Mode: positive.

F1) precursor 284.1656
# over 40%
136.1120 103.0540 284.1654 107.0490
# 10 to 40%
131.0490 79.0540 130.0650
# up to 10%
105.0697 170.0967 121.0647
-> The ion is C18H22NO2+. Estimated probability 1.00. Retention 330 s.
Peak assignments: 79.0540 = C6H7+; 103.0540 = C8H7+; 105.0697 = C8H9+; 107.0490 = C7H7O+; 130.0650 = C9H8N+; 131.0490 = C9H7O+; 136.1120 = C9H14N+; 284.1654 = C18H22NO2+ precursor

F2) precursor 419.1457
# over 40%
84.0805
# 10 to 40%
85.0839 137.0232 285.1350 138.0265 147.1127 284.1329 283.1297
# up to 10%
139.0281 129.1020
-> C20H23N2O8+; most likely C20H22N2O8 as [M+H]+. No structure assigned. Estimated probability 0.98. Retention 331 s.
Peak assignments: 84.0805 = C5H10N+; 129.1020 = C6H13N2O+; 137.0232 = C7H5O3+; 147.1127 = C6H15N2O2+; 283.1297 = C13H19N2O5+; 285.1350 = C17H19NO3+•
Possible structures for C20H22N2O8 [M+H]+ (probability): Azotochelin, O=C(NCCCCC(NC(=O)c1cccc(O)c1O)C(=O)O)c1cccc(O)c1O 49%; something else 51%

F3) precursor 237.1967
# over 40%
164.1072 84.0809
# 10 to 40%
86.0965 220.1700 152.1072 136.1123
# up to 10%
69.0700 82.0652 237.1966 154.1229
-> C14H25N2O+; most likely C14H24N2O as [M+H]+. No structure assigned. Estimated probability 0.88. Retention 333 s.
Peak assignments: 69.0700 = C5H9+; 82.0652 = C5H8N+; 84.0809 = C5H10N+; 86.0965 = C5H12N+; 136.1123 = C9H14N+; 152.1072 = C9H14NO+ (loss of C5H11N); 154.1229 = C9H16NO+ (loss of C5H9N); 164.1072 = C10H14NO+ (loss of C4H11N); 220.1700 = C14H22NO+ (loss of NH3); 237.1966 = C14H25N2O+ precursor

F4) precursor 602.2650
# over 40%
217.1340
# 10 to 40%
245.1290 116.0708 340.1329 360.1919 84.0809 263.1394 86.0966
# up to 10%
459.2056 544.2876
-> C29H40N5O7S+; most likely C29H39N5O7S as [M+H]+. No structure assigned. Estimated probability 0.96. Retention 334 s.
Peak assignments: 84.0809 = C5H10N+; 86.0966 = C5H12N+; 116.0708 = C5H10NO2+; 217.1340 = C13H17N2O+; 245.1290 = C14H17N2O2+; 263.1394 = C14H19N2O3+; 340.1329 = C15H22N3O4S+; 459.2056 = C23H31N4O4S+
Possible structures for C29H39N5O7S [M+H]+ (probability): CSCCC(NC(=O)C1CCC(=O)N1)C(=O)N1CCCC1C(=O)NC(Cc1ccccc1)C(=O)N1CCCC1C(=O)O (in silico) 22%; something else 78%

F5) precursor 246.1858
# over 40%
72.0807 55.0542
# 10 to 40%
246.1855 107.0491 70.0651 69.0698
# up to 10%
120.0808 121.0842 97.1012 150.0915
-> The ion is C16H24NO+. Estimated probability 0.98. Retention 335 s.
Peak assignments: 55.0542 = C4H7+; 69.0698 = C5H9+; 70.0651 = C4H8N+; 72.0807 = C4H10N+; 97.1012 = C7H13+; 107.0491 = C7H7O+; 120.0808 = C8H10N+; 150.0915 = C9H12NO+ (loss of C7H12); 246.1855 = C16H24NO+ precursor

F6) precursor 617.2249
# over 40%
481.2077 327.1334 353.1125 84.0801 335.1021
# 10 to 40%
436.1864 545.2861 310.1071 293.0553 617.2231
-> Ion C31H28F3N8O3+; neutral C31H27F3N8O3, RDBE 21; structure open. Retention 336 s.
Peak assignments: 84.0801 = C5H10N+; 293.0553 = C9H6FN8O3+; 310.1071 = C11H13FN7O3+; 327.1334 = C11H16FN8O3+; 335.1021 = C12H12FN8O3+; 353.1125 = C25H15F2+; 481.2077 = C24H24F3N8+; 617.2231 = C31H28F3N8O3+ precursor

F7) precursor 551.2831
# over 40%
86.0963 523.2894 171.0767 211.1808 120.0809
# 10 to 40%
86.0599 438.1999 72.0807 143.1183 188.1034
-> C25H39N6O8+; most likely C25H38N6O8 as [M+H]+. No structure assigned. Likely class: Carboxylic acids and derivatives. Estimated probability 0.92. Retention 336 s.
Peak assignments: 72.0807 = C4H10N+; 86.0599 = C4H8NO+; 86.0963 = C5H12N+; 120.0809 = C8H10N+; 143.1183 = C7H15N2O+; 171.0767 = C7H11N2O3+; 188.1034 = C7H14N3O3+; 211.1808 = C12H23N2O+; 523.2894 = C24H39N6O7+ (loss of CO)

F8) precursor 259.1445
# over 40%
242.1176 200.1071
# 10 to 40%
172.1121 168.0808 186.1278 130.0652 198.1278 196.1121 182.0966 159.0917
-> The ion is C15H19N2O2+. Estimated probability 1.00. Retention 338 s.
Peak assignments: 130.0652 = C9H8N+; 159.0917 = C10H11N2+; 168.0808 = C12H10N+ (loss of C3H9NO2); 172.1121 = C12H14N+ (loss of C3H5NO2); 182.0966 = C13H12N+ (loss of C2H7NO2); 186.1278 = C13H16N+ (loss of C2H3NO2); 196.1121 = C14H14N+ (loss of CH5NO2); 198.1278 = C14H16N+ (loss of CH3NO2); 200.1071 = C13H14NO+ (loss of C2H5NO); 242.1176 = C15H16NO2+ (loss of NH3)

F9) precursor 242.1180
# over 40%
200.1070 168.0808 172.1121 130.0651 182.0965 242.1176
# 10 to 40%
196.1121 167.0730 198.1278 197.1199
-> The ion is C15H16NO2+. Estimated probability 0.98. Retention 338 s.
Peak assignments: 130.0651 = C9H8N+; 167.0730 = C12H9N+•; 168.0808 = C12H10N+ (loss of C3H6O2); 172.1121 = C12H14N+ (loss of C3H2O2); 182.0965 = C13H12N+ (loss of C2H4O2); 196.1121 = C14H14N+ (loss of CH2O2); 197.1199 = C14H15N+•; 198.1278 = C14H16N+ (loss of CO2); 200.1070 = C13H14NO+ (loss of C2H2O); 242.1176 = C15H16NO2+ precursor

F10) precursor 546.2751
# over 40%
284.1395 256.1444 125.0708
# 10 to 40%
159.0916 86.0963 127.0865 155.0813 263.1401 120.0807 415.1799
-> C27H40N5O5S+; most likely C27H39N5O5S as [M+H]+. No structure assigned. Likely class: Polypeptides. Estimated probability 0.98. Retention 338 s.
Peak assignments: 86.0963 = C5H12N+; 120.0807 = C8H10N+; 125.0708 = C6H9N2O+; 127.0865 = C6H11N2O+; 155.0813 = C7H11N2O2+; 159.0916 = C10H11N2+; 263.1401 = C14H19N2O3+; 415.1799 = C21H27N4O3S+

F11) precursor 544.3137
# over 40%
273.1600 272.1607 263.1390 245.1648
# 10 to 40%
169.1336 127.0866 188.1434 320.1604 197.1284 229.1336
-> C28H42N5O6+; most likely C28H41N5O6 as [M+H]+. No structure assigned. Likely class: Carboxylic acids and derivatives. Estimated probability 0.95. Retention 338 s.
Peak assignments: 127.0866 = C6H11N2O+; 169.1336 = C9H17N2O+; 188.1434 = C13H18N+; 197.1284 = C10H17N2O2+; 229.1336 = C14H17N2O+; 245.1648 = C15H21N2O+; 263.1390 = C14H19N2O3+; 272.1607 = C12H22N3O4+; 273.1600 = C16H21N2O2+; 320.1604 = C16H22N3O4+

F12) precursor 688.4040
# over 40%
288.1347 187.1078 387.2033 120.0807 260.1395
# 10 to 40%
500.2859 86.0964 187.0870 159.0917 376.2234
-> C34H54N7O8+; most likely C34H53N7O8 as [M+H]+. No structure assigned. Likely class: Polypeptides. Estimated probability 0.94. Retention 339 s.
Peak assignments: 86.0964 = C5H12N+; 120.0807 = C8H10N+; 159.0917 = C10H11N2+; 187.0870 = C11H11N2O+; 187.1078 = C8H15N2O3+; 260.1395 = C14H18N3O2+; 288.1347 = C15H18N3O3+; 387.2033 = C20H27N4O4+; 500.2859 = C26H38N5O5+

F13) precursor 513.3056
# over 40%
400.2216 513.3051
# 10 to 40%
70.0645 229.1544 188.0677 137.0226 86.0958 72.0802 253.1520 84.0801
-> C26H42N4NaO5+; most likely C26H42N4O5 as [M+Na]+. No structure assigned. Likely class: Polypeptides. Estimated probability 0.98. Retention 339 s.
Peak assignments: 70.0645 = C4H8N+; 72.0802 = C4H10N+; 84.0801 = C5H10N+; 86.0958 = C5H12N+; 137.0226 = C7H5O3+; 188.0677 = C9H11NNaO2+; 229.1544 = C11H21N2O3+; 253.1520 = C11H22N2NaO3+; 400.2216 = C20H31N3NaO4+; 513.3051 = C26H42N4NaO5+ precursor

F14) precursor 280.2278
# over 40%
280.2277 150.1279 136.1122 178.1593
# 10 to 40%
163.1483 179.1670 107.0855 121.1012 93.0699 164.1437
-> Ion formula probably C17H30NO2+. Estimated probability 0.78. Retention 340 s.
Peak assignments: 93.0699 = C7H9+; 107.0855 = C8H11+; 121.1012 = C9H13+; 136.1122 = C9H14N+; 150.1279 = C10H16N+; 163.1483 = C12H19+; 164.1437 = C11H18N+; 178.1593 = C12H20N+; 280.2277 = C17H30NO2+ precursor

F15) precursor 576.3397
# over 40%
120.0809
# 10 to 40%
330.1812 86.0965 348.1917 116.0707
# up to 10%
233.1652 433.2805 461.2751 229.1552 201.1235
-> C29H46N5O7+; most likely C29H45N5O7 as [M+H]+. No structure assigned. Likely class: Polypeptides. Estimated probability 1.00. Retention 341 s.
Peak assignments: 86.0965 = C5H12N+; 116.0707 = C5H10NO2+; 120.0809 = C8H10N+; 201.1235 = C9H17N2O3+; 229.1552 = C11H21N2O3+; 233.1652 = C14H21N2O+; 330.1812 = C18H24N3O3+; 348.1917 = C18H26N3O4+; 433.2805 = C23H37N4O4+; 461.2751 = C24H37N4O5+
Possible structures for C29H45N5O7 [M+H]+ (probability): CCC(C)C(NC(=O)C(CC(C)C)NC(=O)C(CO)NC(=O)C(N)Cc1ccccc1)C(=O)N1CCCC1C(=O)O (in silico) 6%; CCC(C)C(NC(=O)C(N)Cc1ccccc1)C(=O)NC(CO)C(=O)NC(C(=O)N1CCCC1C(=O)O)C(C)CC (in silico) 4%; something else 90%

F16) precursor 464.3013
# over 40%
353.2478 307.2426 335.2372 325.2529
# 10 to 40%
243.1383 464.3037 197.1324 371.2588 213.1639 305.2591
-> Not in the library, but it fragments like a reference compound (CC(CCC(=O)OCCN)C1CCC2C3C(O)CC4CC(O)CCC4(C)C3CC(=O)C12C) offset by +13.9793 = +O -H2. Ion C26H42NO6+, neutral C26H41NO6. Suggests CH2 oxidized to a carbonyl. Treat the relationship as a lead only. Retention 342 s.
Peak assignments: 197.1324 = C15H17+; 213.1639 = C16H21+; 243.1383 = C16H19O2+; 307.2426 = C23H31+; 325.2529 = C23H33O+; 335.2372 = C24H31O+; 353.2478 = C24H33O2+; 371.2588 = C24H35O3+ (loss of C2H7NO3); 464.3037 = C26H42NO6+ precursor

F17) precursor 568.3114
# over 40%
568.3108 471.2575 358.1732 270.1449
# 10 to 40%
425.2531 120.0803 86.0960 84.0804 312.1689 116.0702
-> C28H43N5NaO6+; most likely C28H43N5O6 as [M+Na]+. No structure assigned. Likely class: Polypeptides. Estimated probability 0.99. Retention 344 s.
Peak assignments: 84.0804 = C5H10N+; 86.0960 = C5H12N+; 116.0702 = C5H10NO2+; 120.0803 = C8H10N+; 270.1449 = C12H20N3O4+; 312.1689 = C16H23N3NaO2+; 425.2531 = C22H34N4NaO3+; 471.2575 = C23H36N4NaO5+ (loss of C5H7NO); 568.3108 = C28H43N5NaO6+ precursor

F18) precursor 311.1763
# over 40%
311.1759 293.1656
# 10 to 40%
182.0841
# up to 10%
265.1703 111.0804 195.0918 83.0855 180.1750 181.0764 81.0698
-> C19H23N2O2+; most likely C19H22N2O2 as [M+H]+. No structure assigned. Estimated probability 0.90. Retention 344 s.
Peak assignments: 81.0698 = C6H9+; 83.0855 = C6H11+; 111.0804 = C7H11O+; 181.0764 = C12H9N2+; 182.0841 = C12H10N2+•; 195.0918 = C13H11N2+; 265.1703 = C18H21N2+ (loss of CH2O2); 293.1656 = C19H21N2O+ (loss of H2O); 311.1759 = C19H23N2O2+ precursor
Possible structures for C19H22N2O2 [M+H]+ (probability): O=C(O)CCCCCCCc1nccc2c1[nH]c1ccccc12 (in silico) 17%; 9-cyclopenta[f]indazol-3-ylnonanoic acid, O=C(O)CCCCCCCCC1=NN=c2cc3c(cc21)=CC=C3 12%; something else 71%

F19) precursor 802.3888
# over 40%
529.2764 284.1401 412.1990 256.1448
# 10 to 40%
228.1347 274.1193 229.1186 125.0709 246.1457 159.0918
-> C40H52N9O9+; most likely C40H51N9O9 as [M+H]+. No structure assigned. Likely class: Carboxylic acids and derivatives. Estimated probability 0.96. Retention 346 s.
Peak assignments: 125.0709 = C6H9N2O+; 159.0918 = C10H11N2+; 228.1347 = C10H18N3O3+; 229.1186 = C10H17N2O4+; 256.1448 = C15H18N3O+; 274.1193 = C14H16N3O3+; 284.1401 = C16H18N3O2+; 529.2764 = C26H37N6O6+

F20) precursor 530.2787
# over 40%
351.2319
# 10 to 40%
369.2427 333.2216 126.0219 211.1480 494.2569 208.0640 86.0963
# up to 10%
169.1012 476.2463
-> C26H44NO8S+; most likely C26H43NO8S as [M+H]+. No structure assigned. Likely class: Steroids and steroid derivatives. Estimated probability 0.96. Retention 346 s.
Peak assignments: 86.0963 = C5H12N+; 126.0219 = C2H8NO3S+; 169.1012 = C13H13+; 208.0640 = C7H14NO4S+; 211.1480 = C16H19+; 333.2216 = C24H29O+; 351.2319 = C24H31O2+; 369.2427 = C24H33O3+; 476.2463 = C26H38NO5S+ (loss of 3 H2O); 494.2569 = C26H40NO6S+ (loss of 2 H2O)

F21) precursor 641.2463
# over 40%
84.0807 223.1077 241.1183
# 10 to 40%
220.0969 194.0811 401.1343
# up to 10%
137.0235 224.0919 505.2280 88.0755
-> C31H37N4O11+; most likely C31H36N4O11 as [M+H]+. No structure assigned. Likely class: Carboxylic acids and derivatives. Estimated probability 0.99. Retention 347 s.
Peak assignments: 84.0807 = C5H10N+; 137.0235 = C7H5O3+; 194.0811 = C10H12NO3+; 220.0969 = C12H14NO3+; 223.1077 = C11H15N2O3+; 224.0919 = C11H14NO4+; 241.1183 = C11H17N2O4+; 401.1343 = C20H21N2O7+
Possible structures for C31H36N4O11 [M+H]+ (probability): O=C(NCCCCC(NC(=O)c1cccc(O)c1O)C(=O)NCCC(O)CNC(=O)c1cccc(O)c1O)c1cccc(O)c1O (in silico) 9%; O=C(NCCCCC(NC(=O)c1cccc(O)c1O)C(=O)NCCC(CO)NC(=O)c1cccc(O)c1O)c1cccc(O)c1O (in silico) 4%; something else 87%

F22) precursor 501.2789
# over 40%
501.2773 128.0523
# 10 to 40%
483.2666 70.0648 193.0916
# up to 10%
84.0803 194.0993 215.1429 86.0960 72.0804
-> Best formula C28H40N2O4S as [M+H]+; not identified further. Retention 347 s.
Peak assignments: 70.0648 = C4H8N+; 72.0804 = C4H10N+; 84.0803 = C5H10N+; 86.0960 = C5H12N+; 128.0523 = C6H10NS+; 193.0916 = C11H15NS+•; 194.0993 = C11H16NS+; 215.1429 = C15H19O+; 483.2666 = C28H39N2O3S+ (loss of H2O); 501.2773 = C28H41N2O4S+ precursor

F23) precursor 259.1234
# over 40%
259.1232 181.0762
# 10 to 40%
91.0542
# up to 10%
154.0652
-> C18H15N2+; most likely C18H14N2 as [M+H]+. No structure assigned. Estimated probability 0.99. Retention 349 s.
Peak assignments: 91.0542 = C7H7+; 154.0652 = C11H8N+; 181.0762 = C12H9N2+ (loss of C6H6); 259.1232 = C18H15N2+ precursor
Possible structures for C18H14N2 [M+H]+ (probability): 1-benzyl-9H-pyrido[3,4-b]indole, c1ccc(Cc2nccc3c2[nH]c2ccccc23)cc1 16%; Marinoquinoline C, c1ccc(Cc2nc3ccccc3c3cc[nH]c23)cc1 7%; something else 77%

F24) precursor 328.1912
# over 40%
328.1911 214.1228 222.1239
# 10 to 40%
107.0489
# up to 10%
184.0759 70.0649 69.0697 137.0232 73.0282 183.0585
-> The ion is C20H26NO3+. Estimated probability 0.99. Retention 351 s.
Peak assignments: 69.0697 = C5H9+; 70.0649 = C4H8N+; 73.0282 = C3H5O2+; 107.0489 = C7H7O+; 137.0232 = C7H5O3+; 184.0759 = C12H10NO+; 214.1228 = C14H16NO+; 328.1911 = C20H26NO3+ precursor

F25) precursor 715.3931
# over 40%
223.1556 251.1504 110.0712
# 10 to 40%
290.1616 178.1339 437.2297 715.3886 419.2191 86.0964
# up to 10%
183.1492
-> C38H51N8O6+; most likely C38H50N8O6 as [M+H]+. No structure assigned. Likely class: Polypeptides. Estimated probability 1.00. Retention 351 s.
Peak assignments: 86.0964 = C5H12N+; 110.0712 = C5H8N3+; 178.1339 = C10H16N3+; 183.1492 = C10H19N2O+; 223.1556 = C11H19N4O+; 251.1504 = C12H19N4O2+; 290.1616 = C14H20N5O2+; 437.2297 = C23H29N6O3+; 715.3886 = C38H51N8O6+ precursor

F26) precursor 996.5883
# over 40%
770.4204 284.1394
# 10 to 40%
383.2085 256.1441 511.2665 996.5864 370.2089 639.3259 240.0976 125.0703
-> No annotation. Retention 352 s.

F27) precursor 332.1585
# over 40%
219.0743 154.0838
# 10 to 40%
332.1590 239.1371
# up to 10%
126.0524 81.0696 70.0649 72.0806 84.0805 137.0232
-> C15H23N3NaO4+; most likely C15H23N3O4 as [M+Na]+. No structure assigned. Likely class: Carboxylic acids and derivatives. Estimated probability 0.98. Retention 352 s.
Peak assignments: 70.0649 = C4H8N+; 72.0806 = C4H10N+; 81.0696 = C6H9+; 84.0805 = C5H10N+; 126.0524 = C4H9NNaO2+; 137.0232 = C7H5O3+; 154.0838 = C6H13NNaO2+; 219.0743 = C9H12N2NaO3+; 239.1371 = C10H20N2NaO3+ (loss of C5H3NO); 332.1590 = C15H23N3NaO4+ precursor

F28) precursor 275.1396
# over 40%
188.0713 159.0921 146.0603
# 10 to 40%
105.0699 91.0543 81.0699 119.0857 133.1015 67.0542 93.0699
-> C15H19N2O3+; most likely C15H18N2O3 as [M+H]+. No structure assigned. Likely class: Carboxylic acids and derivatives. Estimated probability 0.96. Retention 353 s.
Peak assignments: 67.0542 = C5H7+; 81.0699 = C6H9+; 91.0543 = C7H7+; 93.0699 = C7H9+; 105.0699 = C8H9+; 119.0857 = C9H11+; 133.1015 = C10H13+; 146.0603 = C9H8NO+; 159.0921 = C10H11N2+; 188.0713 = C11H10NO2+ (loss of C4H9NO)
Possible structures for C15H18N2O3 [M+H]+ (probability): C4:0 N-Acyl Tryptophan, CCCC(=O)NC(Cc1c[nH]c2ccccc12)C(=O)O (in silico) 12%; 3-(1H-indol-3-yl)-2-(2-methylpropanamido)propanoic acid, CC(C)C(=O)NC(Cc1c[nH]c2ccccc12)C(=O)O 5%; something else 83%

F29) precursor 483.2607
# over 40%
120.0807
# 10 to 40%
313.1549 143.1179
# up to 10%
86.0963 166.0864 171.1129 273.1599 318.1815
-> C26H35N4O5+; most likely C26H34N4O5 as [M+H]+. No structure assigned. Likely class: Polypeptides. Estimated probability 1.00. Retention 353 s.
Peak assignments: 86.0963 = C5H12N+; 120.0807 = C8H10N+; 143.1179 = C7H15N2O+; 166.0864 = C9H12NO2+; 313.1549 = C18H21N2O3+
Possible structures for C26H34N4O5 [M+H]+ (probability): CC(C)CC(NC(=O)CN)C(=O)NC(Cc1ccccc1)C(=O)NC(Cc1ccccc1)C(=O)O (in silico) 9%; CCC(C)C(NC(=O)CN)C(=O)NC(Cc1ccccc1)C(=O)NC(Cc1ccccc1)C(=O)O (in silico) 5%; something else 86%

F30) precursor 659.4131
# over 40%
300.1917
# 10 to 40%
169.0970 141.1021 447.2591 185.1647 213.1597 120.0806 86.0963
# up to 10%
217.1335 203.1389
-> C34H55N6O7+; most likely C34H54N6O7 as [M+H]+. No structure assigned. Likely class: Polypeptides. Estimated probability 0.98. Retention 355 s.
Peak assignments: 86.0963 = C5H12N+; 120.0806 = C8H10N+; 141.1021 = C7H13N2O+; 169.0970 = C8H13N2O2+; 185.1647 = C10H21N2O+; 203.1389 = C9H19N2O3+; 213.1597 = C11H21N2O2+; 217.1335 = C13H17N2O+; 300.1917 = C14H26N3O4+; 447.2591 = C23H35N4O5+

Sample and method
Species: Burkholderia
MS platform: Orbitrap ID-X
Extract: butanol
Medium: 2S4G
Method: Orbitrap ID-X LC-MS/MS
Project: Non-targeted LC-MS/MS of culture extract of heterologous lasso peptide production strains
